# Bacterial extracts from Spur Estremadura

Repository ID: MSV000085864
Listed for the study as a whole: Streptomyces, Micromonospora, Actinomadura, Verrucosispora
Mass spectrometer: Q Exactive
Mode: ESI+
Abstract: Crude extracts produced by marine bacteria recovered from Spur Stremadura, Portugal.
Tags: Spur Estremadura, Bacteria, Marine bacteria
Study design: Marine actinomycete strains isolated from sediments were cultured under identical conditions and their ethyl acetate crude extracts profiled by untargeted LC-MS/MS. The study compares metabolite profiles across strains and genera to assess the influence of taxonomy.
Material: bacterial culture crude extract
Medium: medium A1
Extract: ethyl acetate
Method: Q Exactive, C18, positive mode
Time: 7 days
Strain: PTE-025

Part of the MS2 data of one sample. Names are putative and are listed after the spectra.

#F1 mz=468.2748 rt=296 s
top, over 70%: 145.1010 [C11H13+] 468.2745 [C28H38NO5+ precursor]. high, 30 to 70%: 79.0548 [C6H7+] 91.0546 [C7H7+] 93.0703 [C7H9+] 100.0761 [C5H10NO+] 105.0702 [C8H9+] 107.0858 [C8H11+] 119.0856 [C9H11+] 131.0855 [C10H11+] 143.0855 [C11H11+]. mid, 10 to 30%: 81.0705 [C6H9+] 107.0494 [C7H7O+] 117.0700 [C9H9+] 145.0647 [C10H9O+] 157.1011 [C12H13+] 159.1167 [C12H15+] 169.1011 [C13H13+].
#F2 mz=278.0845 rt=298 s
top, over 70%: 202.0682 [C12H12NS+]. high, 30 to 70%: 187.0448 [C11H9NS+•] 278.0840 [C14H16NO3S+ precursor]. mid, 10 to 30%: 158.0962 [C11H12N+] 169.0884 [C12H11N+•]. low, up to 10%: 173.0291 213.9223.
#F3 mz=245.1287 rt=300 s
top, over 70%: 245.1283 [C14H17N2O2+ precursor]. high, 30 to 70%: 120.0810 [C8H10N+]. mid, 10 to 30%: 128.0706 [C6H10NO2+] 154.0736 [C7H10N2O2+•] 158.0600 [C10H8NO+] 175.0865 [C10H11N2O+] 217.1333 [C13H17N2O+]. low, up to 10%: 98.0605 [C5H8NO+] 100.0761 [C5H10NO+] 118.0654 [C8H8N+] 130.0652 [C9H8N+] 157.0762 [C10H9N2+] 172.1121 [C12H14N+] 227.1178 [C14H15N2O+] 228.1423.
#F4 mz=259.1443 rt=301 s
top, over 70%: 114.0916 [C6H12NO+] 142.0862 [C7H12NO2+]. high, 30 to 70%: 144.0807 [C10H10N+] 259.1439 [C15H19N2O2+ precursor]. mid, 10 to 30%: 171.0916 [C11H11N2+] 172.0755 [C11H10NO+] 189.1022 [C11H13N2O+]. low, up to 10%: 231.1490 [C14H19N2O+].
#F5 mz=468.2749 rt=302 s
top, over 70%: 468.2751 [C28H38NO5+ precursor]. high, 30 to 70%: 105.0702 [C8H9+]. mid, 10 to 30%: 79.0548 [C6H7+] 81.0704 [C6H9+] 91.0547 [C7H7+] 93.0703 [C7H9+] 95.0495 [C6H7O+] 100.0761 [C5H10NO+] 107.0495 [C7H7O+] 107.0858 [C8H11+] 117.0701 [C9H9+] 119.0857 [C9H11+] 129.0699 [C10H9+] 131.0856 [C10H11+] 143.0855 [C11H11+] 145.1011 [C11H13+] 157.1012 [C12H13+] 169.1011 [C13H13+].
#F6 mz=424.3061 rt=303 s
top, over 70%: 353.2469 [C24H33O2+]. high, 30 to 70%: 307.2417 [C23H31+] 371.2575 [C24H35O3+] 389.2680 [C24H37O4+]. mid, 10 to 30%: 197.1323 [C15H17+] 213.1635 [C16H21+] 243.1378 325.2520 [C23H33O+] 335.2365 [C24H31O+] 407.2786 [C24H39O5+]. low, up to 10%: 145.1012 [C11H13+] 147.1167 [C11H15+] 159.1167 [C12H15+] 161.1325 [C12H17+] 199.1479 [C15H19+] 225.1627 231.1741 [C16H23O+] 317.2251.
#F7 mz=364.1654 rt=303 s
top, over 70%: 259.0864 [C17H11N2O+]. high, 30 to 70%: 346.1548 [C21H20N3O2+]. mid, 10 to 30%: 247.0866 [C16H11N2O+]. low, up to 10%: 122.0602 [C7H8NO+] 259.1488 [C20H19+].
#F8 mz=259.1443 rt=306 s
top, over 70%: 114.0916 [C6H12NO+] 142.0862 [C7H12NO2+] 259.1440 [C15H19N2O2+ precursor]. high, 30 to 70%: 144.0807 [C10H10N+] 189.1021 [C11H13N2O+]. mid, 10 to 30%: 151.0752 [C9H11O2+] 160.0757 [C10H10NO+] 171.0915 [C11H11N2+] 172.0755 [C11H10NO+]. low, up to 10%: 146.0600 [C9H8NO+] 214.1227 [C14H16NO+] 241.1340 [C15H17N2O+].
#F9 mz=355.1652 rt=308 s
top, over 70%: 268.0964 [C16H14NO3+]. high, 30 to 70%: 144.0808 [C10H10N+]. mid, 10 to 30%: 125.0234 [C6H5O3+] 159.0916 [C10H11N2+] 229.1334 [C14H17N2O+] 231.1492 [C14H19N2O+] 319.2262 355.1644 [C20H23N2O4+ precursor]. low, up to 10%: 130.0651 [C9H8N+] 185.0709 [C11H9N2O+] 222.0910 [C15H12NO+] 250.0860 [C16H12NO2+] 285.1233 [C16H17N2O3+] 308.9001 337.2373.
#F10 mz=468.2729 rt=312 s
top, over 70%: 468.2744 [C28H38NO5+ precursor]. high, 30 to 70%: 145.1010 [C11H13+]. mid, 10 to 30%: 79.0548 [C6H7+] 81.0705 [C6H9+] 91.0547 [C7H7+] 93.0702 [C7H9+] 95.0495 [C6H7O+] 100.0761 [C5H10NO+] 105.0702 [C8H9+] 107.0495 [C7H7O+] 107.0858 [C8H11+] 117.0700 [C9H9+] 119.0856 [C9H11+] 131.0854 [C10H11+] 133.1012 [C10H13+] 135.0804 [C9H11O+] 143.0855 [C11H11+] 147.0803 [C10H11O+].
#F11 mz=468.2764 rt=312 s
top, over 70%: 468.2745 [C28H38NO5+ precursor]. mid, 10 to 30%: 79.0547 [C6H7+] 91.0547 [C7H7+] 93.0704 [C7H9+] 95.0495 [C6H7O+] 100.0760 [C5H10NO+] 105.0702 [C8H9+] 107.0494 [C7H7O+] 107.0858 [C8H11+] 117.0699 [C9H9+] 119.0857 [C9H11+] 131.0855 [C10H11+] 133.1011 [C10H13+] 135.0804 [C9H11O+] 143.0854 [C11H11+] 145.1011 [C11H13+] 147.0803 [C10H11O+] 157.1010 [C12H13+].
#F12 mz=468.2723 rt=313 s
top, over 70%: 468.2743 [C28H38NO5+ precursor]. high, 30 to 70%: 145.1011 [C11H13+]. mid, 10 to 30%: 79.0548 [C6H7+] 91.0546 [C7H7+] 93.0703 [C7H9+] 95.0495 [C6H7O+] 100.0760 [C5H10NO+] 105.0702 [C8H9+] 107.0495 [C7H7O+] 107.0858 [C8H11+] 117.0701 [C9H9+] 119.0857 [C9H11+] 131.0855 [C10H11+] 133.1011 [C10H13+] 143.0854 [C11H11+] 147.0804 [C10H11O+] 157.1010 [C12H13+] 169.1009 [C13H13+].

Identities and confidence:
F1 (468.2748): Composition C28H38NO5+; not identified further.
Chance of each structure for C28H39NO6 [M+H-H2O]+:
- Dracolactam B, CC1=CC=CC2OC(CC2O)C(O)C(O)C(C)C=CC=CC=CC(=O)NC(C)CC(O)C=CC=C1 (10%)
- something else (90%)
F2 (278.0845): Ion formula probably C14H16NO3S+. (p = 0.63)
F3 (245.1287): Composition C14H17N2O2+; not identified further. (p = 1.00)
F4 (259.1443): Likely formula C15H18N2O2 ([M+H]+, ion C15H19N2O2+). (p = 0.95)
F5 (468.2749): Composition C28H38NO5+; not identified further.
Chance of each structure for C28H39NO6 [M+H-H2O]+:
- Dracolactam B, CC1=CC=CC2OC(CC2O)C(O)C(O)C(C)C=CC=CC=CC(=O)NC(C)CC(O)C=CC=C1 (10%)
- something else (90%)
F6 (424.3061): 3-alpha-7-beta-12-keto, CC(CCC(=O)O)C1CCC2C3C(O)CC4CC(O)CCC4(C)C3CC(=O)C12C or a close isomer (C24H38O5, [M+NH4]+). Likely class: Steroids and steroid derivatives. (p = 0.93).
Chance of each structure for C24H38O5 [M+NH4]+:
- 3-alpha-7-beta-12-keto, CC(CCC(=O)O)C1CCC2C3C(O)CC4CC(O)CCC4(C)C3CC(=O)C12C (39%)
- something else (61%)
F7 (364.1654): Likely formula C21H21N3O3 ([M+H]+, ion C21H22N3O3+).
Chance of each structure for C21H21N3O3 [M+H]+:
- CC(C)C(=O)NCCC1(O)c2ccccc2-n2c1nc1ccccc1c2=O (in silico) (11%)
- CCCC(=O)NCCC1(O)c2ccccc2-n2c1nc1ccccc1c2=O (in silico) (6%)
- something else (83%)
F8 (259.1443): Likely formula C15H18N2O2 ([M+H]+, ion C15H19N2O2+).
F9 (355.1652): Likely formula C20H22N2O4 ([M+H]+, ion C20H23N2O4+).
F10 (468.2729): Composition C28H38NO5+; not identified further. (p = 0.99).
Chance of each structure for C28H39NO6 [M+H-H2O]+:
- Dracolactam B, CC1=CC=CC2OC(CC2O)C(O)C(O)C(C)C=CC=CC=CC(=O)NC(C)CC(O)C=CC=C1 (10%)
- something else (90%)
F11 (468.2764): Composition C28H38NO5+; not identified further. (p = 0.99).
Chance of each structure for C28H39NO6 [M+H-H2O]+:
- Dracolactam B, CC1=CC=CC2OC(CC2O)C(O)C(O)C(C)C=CC=CC=CC(=O)NC(C)CC(O)C=CC=C1 (10%)
- something else (90%)
F12 (468.2723): Composition C28H38NO5+; not identified further. (p = 0.99).
Chance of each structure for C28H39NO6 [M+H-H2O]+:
- Dracolactam B, CC1=CC=CC2OC(CC2O)C(O)C(O)C(C)C=CC=CC=CC(=O)NC(C)CC(O)C=CC=C1 (10%)
- something else (90%)
